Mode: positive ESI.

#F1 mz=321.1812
{55.0547, 59} [C4H7+] {69.0702, 61} [C5H9+] {70.0654, 310} [C4H8N+] {72.0810, 130} [C4H10N+] {81.0337, 113} [C5H5O+] {84.0809, 191} [C5H10N+] {86.0965, 277} [C5H12N+] {97.0649, 69} [C6H9O+] {98.0601, 129} [C5H8NO+] {101.0598, 73} [C5H9O2+] {110.0602, 104} [C6H8NO+] {113.0711, 130} [C5H9N2O+] {114.0552, 101} [C5H8NO2+] {116.0708, 316} [C5H10NO2+] {120.0810, 413} [C8H10N+] {126.0553, 115} [C6H8NO2+] {128.1072, 105} [C7H14NO+] {129.1024, 98} [C6H13N2O+] {136.0760, 85} [C8H10NO+] {139.0394, 69} [C7H7O3+] {177.1025, 320} [C10H13N2O+] {178.1058, 72} {185.0923, 81} [C8H13N2O3+] {205.0973, 69} [C11H13N2O2+] {221.1285, 120} [C12H17N2O2+] {304.1167, 70} {304.1526, 58} {321.1809, 999} [precursor]
Best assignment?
Ion formula probably C17H25N2O4+. Another ion of the same compound would help confirm this. RT 2.3 min.

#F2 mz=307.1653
{55.0547, 42} [C4H7+] {69.0702, 70} [C5H9+] {70.0654, 312} [C4H8N+] {72.0810, 49} [C4H10N+] {81.0336, 124} [C5H5O+] {83.0492, 32} [C5H7O+] {84.0809, 29} [C5H10N+] {86.0965, 50} [C5H12N+] {96.0444, 376} [C5H6NO+] {97.0285, 101} [C5H5O2+] {97.0649, 74} [C6H9O+] {101.0598, 92} [C5H9O2+] {114.0552, 246} [C5H8NO2+] {116.0708, 535} [C5H10NO2+] {117.0741, 27} {124.0759, 27} [C7H10NO+] {139.0393, 73} [C7H7O3+] {161.0597, 34} [C10H9O2+] {166.1228, 66} [C10H16NO+] {180.1021, 28} [C10H14NO2+] {181.0497, 62} [C9H9O4+] {207.1382, 58} [C13H19O2+] {209.1287, 213} [C11H17N2O2+] {212.1283, 60} [C11H18NO3+] {225.1484, 28} [C13H21O3+] {247.0602, 46} {261.1597, 33} [C15H21N2O2+] {307.1652, 999} [precursor]
Identity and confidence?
The ion is C16H23N2O4+. Class: Carboxylic acids and derivatives. RT 2.4 min.

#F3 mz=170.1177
{55.0547, 120} [C4H7+] {67.0546, 112} [C5H7+] {69.0702, 104} [C5H9+] {71.0494, 47} [C4H7O+] {79.0544, 66} [C6H7+] {82.0652, 99} [C5H8N+] {83.0856, 118} [C6H11+] {85.0649, 162} [C5H9O+] {93.0699, 161} [C7H9+] {95.0855, 404} [C7H11+] {96.0444, 72} [C5H6NO+] {96.0808, 63} [C6H10N+] {97.0648, 98} [C6H9O+] {97.1012, 81} [C7H13+] {100.1121, 94} [C6H14N+] {107.0856, 103} [C8H11+] {110.0602, 438} [C6H8NO+] {110.0965, 486} [C7H12N+] {111.0805, 50} [C7H11O+] {113.0962, 83} [C7H13O+] {123.0806, 50} [C8H11O+] {125.0963, 121} [C8H13O+] {127.1120, 165} [C8H15O+] {135.0807, 46} [C9H11O+] {138.0917, 999} [C8H12NO+] {139.0950, 93} {140.1073, 361} [C8H14NO+] {170.1176, 555} [precursor]
Identity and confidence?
The ion is C9H16NO2+. RT 2.5 min.

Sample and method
Sample origin: Homo sapiens
Acquired on: Q Exactive
Study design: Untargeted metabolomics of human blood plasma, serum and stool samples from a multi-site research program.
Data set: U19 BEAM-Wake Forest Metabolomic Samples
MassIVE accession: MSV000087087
